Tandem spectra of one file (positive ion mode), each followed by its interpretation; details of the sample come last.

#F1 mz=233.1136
- Dominant, 50-100%: 128.107 [C7H14NO+]
- Major, 20-50%: 128.071 [C6H10NO2+], 142.086 [C7H12NO2+]
- Minor, 5-20%: 70.065 [C4H8N+], 129.078, 157.110
- Trace, 0-5%: 58.065, 84.081, 233.113 [C9H17N2O5+ (precursor)]
-> Best ion formula, uncertain: C9H17N2O5+. (p = 0.61). tR 127 s.
Possible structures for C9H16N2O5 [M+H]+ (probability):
- 4-nitrooxybutyl (2S)-pyrrolidine-2-carboxylate, O=C(OCCCCO[N+](=O)[O-])C1CCCN1 (10%)
- none of these (90%)

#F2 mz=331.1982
- Dominant, 50-100%: 72.081 [C4H10N+]
- Major, 20-50%: 143.082 [C6H11N2O2+], 189.123 [C8H17N2O3+]
- Minor, 5-20%: 98.984, 115.087 [C5H11N2O+], 143.118 [C7H15N2O+], 171.113 [C8H15N2O2+], 197.128 [C10H17N2O2+], 242.150 [C11H20N3O3+]
- Trace, 0-5%: 55.054, 331.197 [C14H27N4O5+ (precursor)]
-> C14H27N4O5+; most likely C14H26N4O5 as [M+H]+. No structure assigned. Likely class: Polypeptides. (p = 0.99). tR 137 s.
Possible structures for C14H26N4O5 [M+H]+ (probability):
- CC(N)C(=O)NC(C)C(=O)NC(C(=O)NC(C)C(=O)O)C(C)C (in silico) (13%)
- none of these (87%)

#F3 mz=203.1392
- Dominant, 50-100%: 100.076 [C5H10NO+]
- Major, 20-50%: 144.102 [C7H14NO2+], 175.144 [C8H19N2O2+]
- Minor, 5-20%: 143.118 [C7H15N2O+], 185.128 [C9H17N2O2+], 203.139 [C9H19N2O3+ (precursor)]
- Trace, 0-5%: 72.044, 97.065, 139.075 [C8H11O2+], 143.090, 158.118, 161.128
-> C9H19N2O3+; most likely C9H18N2O3 as [M+H]+. No structure assigned. (p = 0.77). tR 141 s.

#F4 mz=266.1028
- Dominant, 50-100%: 248.092 [C13H14NO4+], 266.103 [C13H16NO5+ (precursor)]
- Minor, 5-20%: 150.078, 189.078, 189.093
- Trace, 0-5%: 60.081, 145.050, 167.070 [C9H11O3+], 174.091 [C11H12NO+], 185.081, 202.087 [C12H12NO2+], 207.101, 220.098, 231.087
-> Ion formula C13H16NO5+; adduct and structure open. (p = 0.99). tR 146 s.
Possible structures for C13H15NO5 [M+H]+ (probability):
- CC12C=CC3(O1)C(C(=O)N1CCCOC13)C2C(=O)O (33%)
- Pyranterrone F, CCCC=Cc1oc2c(c(=O)c1O)C(=O)NC2CO (7%)
- none of these (60%)

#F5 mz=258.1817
- Dominant, 50-100%: 58.065 [C3H8N+]
- Major, 20-50%: 123.117 [C9H15+]
- Minor, 5-20%: 81.070 [C6H9+], 84.081 [C5H10N+], 114.091 [C6H12NO+], 140.143 [C9H18N+]
- Trace, 0-5%: 241.156
-> Ion formula C12H24N3O3+; adduct and structure open. (p = 0.92). tR 156 s.

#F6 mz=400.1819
- Dominant, 50-100%: 203.091 [C9H15O5+]
- Major, 20-50%: 129.055 [C6H9O3+]
- Minor, 5-20%: 101.060 [C5H9O2+], 111.044 [C6H7O2+], 147.065 [C6H11O4+], 221.102 [C9H17O6+]
- Trace, 0-5%: 85.029
-> C15H30NO11+; most likely C15H26O11 as [M+NH4]+. No structure assigned. (p = 1.00). tR 158 s.

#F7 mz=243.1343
- Dominant, 50-100%: 126.091 [C7H12NO+]
- Major, 20-50%: 225.124 [C11H17N2O3+]
- Minor, 5-20%: 84.081 [C5H10N+], 98.060 [C5H8NO+], 123.081 [C8H11O+], 140.070 [C7H10NO2+], 243.137 [C11H19N2O4+ (precursor)]
- Trace, 0-5%: 95.086, 99.044, 115.087, 141.091, 143.118, 183.100, 207.101
-> C11H19N2O4+; most likely C11H18N2O4 as [M+H]+. No structure assigned. (p = 0.92). tR 166 s.
Possible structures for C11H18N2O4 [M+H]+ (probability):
- 4-oxo-4-[3-(2-oxopyrrolidin-1-yl)propylamino]butanoic acid, O=C(O)CCC(=O)NCCCN1CCCC1=O (in silico) (21%)
- none of these (79%)

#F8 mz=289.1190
- Dominant, 50-100%: 289.119 [C15H17N2O4+ (precursor)]
- Major, 20-50%: 127.039 [C6H7O3+], 271.108 [C15H15N2O3+]
- Minor, 5-20%: 83.049 [C5H7O+], 88.076 [C4H10NO+], 97.065 [C6H9O+], 109.065 [C7H9O+], 111.080 [C7H11O+], 113.060 [C6H9O2+], 131.070 [C6H11O3+], 145.050 [C6H9O4+], 185.081 [C9H13O4+], 224.927, 245.128 [C14H17N2O2+]
-> C15H17N2O4+; most likely C15H16N2O4 as [M+H]+. No structure assigned. (p = 0.78). tR 178 s.

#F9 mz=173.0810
- Dominant, 50-100%: 173.081 [C8H13O4+ (precursor)]
- Major, 20-50%: 97.065 [C6H9O+], 101.060 [C5H9O2+], 111.044 [C6H7O2+], 141.091, 155.070 [C8H11O3+]
- Minor, 5-20%: 55.055 [C4H7+], 83.049 [C5H7O+], 85.065 [C5H9O+], 95.086 [C7H11+], 115.039 [C5H7O3+], 129.055 [C6H9O3+], 145.101, 149.940
-> Ion formula C8H13O4+; adduct and structure open. Possibly formed in the source. (p = 0.99). tR 196 s.

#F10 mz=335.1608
- Dominant, 50-100%: 257.128 [C15H17N2O2+], 303.134 [C16H19N2O4+]
- Major, 20-50%: 285.123 [C16H17N2O3+]
- Minor, 5-20%: 229.134 [C14H17N2O+], 259.144 [C15H19N2O2+]
- Trace, 0-5%: 243.113 [C14H15N2O2+]
-> C17H23N2O5+; most likely C17H22N2O5 as [M+H]+. No structure assigned. (p = 0.98). tR 264 s.

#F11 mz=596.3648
- Dominant, 50-100%: 89.060 [C4H9O2+], 121.065 [C8H9O+], 133.086 [C6H13O3+]
- Major, 20-50%: 93.070 [C7H9+], 130.159, 165.091 [C10H13O2+]
- Minor, 5-20%: 74.096, 87.044 [C4H7O2+], 97.065 [C6H9O+], 99.044 [C5H7O2+], 123.080 [C8H11O+], 147.080 [C10H11O+], 177.112 [C8H17O4+], 209.118 [C12H17O3+]
-> Ion formula C28H54NO12+; adduct and structure open. Likely class: Phenol ethers. (p = 0.99). tR 310 s.

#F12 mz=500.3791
- Dominant, 50-100%: 59.049 [C3H7O+]
- Major, 20-50%: 117.091 [C6H13O2+], 130.159
- Minor, 5-20%: 57.034 [C3H5O+], 74.097, 175.133 [C9H19O3+], 233.175 [C12H25O4+], 483.353 [C24H51O9+]
- Trace, 0-5%: 99.080, 115.076 [C6H11O2+]
-> Ion formula C24H54NO9+; adduct and structure open. Likely class: Organooxygen compounds. (p = 0.99). tR 339 s.

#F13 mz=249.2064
- Dominant, 50-100%: 59.049 [C3H7O+]
- Minor, 5-20%: 57.070 [C4H9+], 84.960, 115.112 [C7H15O+], 143.997
- Trace, 0-5%: 72.081, 85.065, 95.086, 107.086, 117.091, 125.986, 173.153, 189.127, 231.138
-> C13H29O4+; most likely C13H28O4 as [M+H]+. No structure assigned. Likely class: Organooxygen compounds. (p = 0.96). tR 362 s.
Possible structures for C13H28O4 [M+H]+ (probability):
- 2-[2-(2-butoxypropoxy)propoxy]propan-1-ol, CCCCOC(C)COC(C)COC(C)CO (6%)
- 3-[3-(3-butoxypropoxy)propoxy]propan-1-ol, CCCCOCCCOCCCOCCCO (6%)
- none of these (88%)

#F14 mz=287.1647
- Dominant, 50-100%: 211.112 [C15H15O+], 227.143 [C16H19O+], 269.154 [C18H21O2+]
- Major, 20-50%: 226.099 [C15H14O2+•]
- Minor, 5-20%: 177.067, 185.096 [C13H13O+], 201.091 [C13H13O2+], 217.086 [C13H13O3+], 225.128 [C16H17O+], 226.134, 227.110, 236.119, 251.143 [C18H19O+], 287.165 [C18H23O3+ (precursor)]
-> Ion formula C18H23O3+; adduct and structure open. (p = 1.00). tR 370 s.

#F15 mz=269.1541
- Dominant, 50-100%: 211.112 [C15H15O+], 269.154 [C18H21O2+ (precursor)]
- Major, 20-50%: 226.099 [C15H14O2+•], 227.143 [C16H19O+]
- Minor, 5-20%: 95.086 [C7H11+], 105.034 [C7H5O+], 123.081 [C8H11O+], 123.117 [C9H15+], 125.096 [C8H13O+], 201.091 [C13H13O2+], 225.129, 226.134 [C16H18O+•], 236.121 [C17H16O+•], 251.143 [C18H19O+]
-> Ion formula C18H21O2+; adduct and structure open. (p = 1.00) Possibly an in-source product of F14. tR 370 s.

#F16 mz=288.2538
- Dominant, 50-100%: 106.087 [C4H12NO2+]
- Major, 20-50%: 88.076 [C4H10NO+], 227.201 [C14H27O2+], 288.253 [C16H34NO3+ (precursor)]
- Minor, 5-20%: 70.065 [C4H8N+]
- Trace, 0-5%: 57.070 [C4H9+], 71.049, 71.086 [C5H11+], 119.086, 270.244 [C16H32NO2+]
-> Putatively Lauryl diethanolamide (C16H33NO3, [M+H]+): C(CO)N(CCO)C(=O)CCCCCCCCCCC Chain, branch and double-bond positions are not determined. Class: Lipids and lipid-like molecules / Fatty Acyls. tR 420 s.

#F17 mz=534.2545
- Dominant, 50-100%: 69.034 [C4H5O+]
- Major, 20-50%: 74.096, 89.060 [C4H9O2+], 155.070 [C8H11O3+]
- Minor, 5-20%: 57.070 [C4H9+], 87.044 [C4H7O2+], 90.063, 121.065 [C8H9O+], 130.159, 133.086 [C6H13O3+], 134.089, 241.106 [C12H17O5+], 405.240, 517.363
-> Ion formula C24H40NO12+; adduct and structure open. (p = 0.90). tR 431 s.

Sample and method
Source given for the study: Cyanobacteria
Instrument: Q Exactive
Preparation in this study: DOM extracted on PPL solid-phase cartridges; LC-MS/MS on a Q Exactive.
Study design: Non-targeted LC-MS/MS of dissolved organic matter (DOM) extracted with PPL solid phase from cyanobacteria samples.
Extract: PPL solid phase extraction
Material: dissolved organic matter PPL extract
Study: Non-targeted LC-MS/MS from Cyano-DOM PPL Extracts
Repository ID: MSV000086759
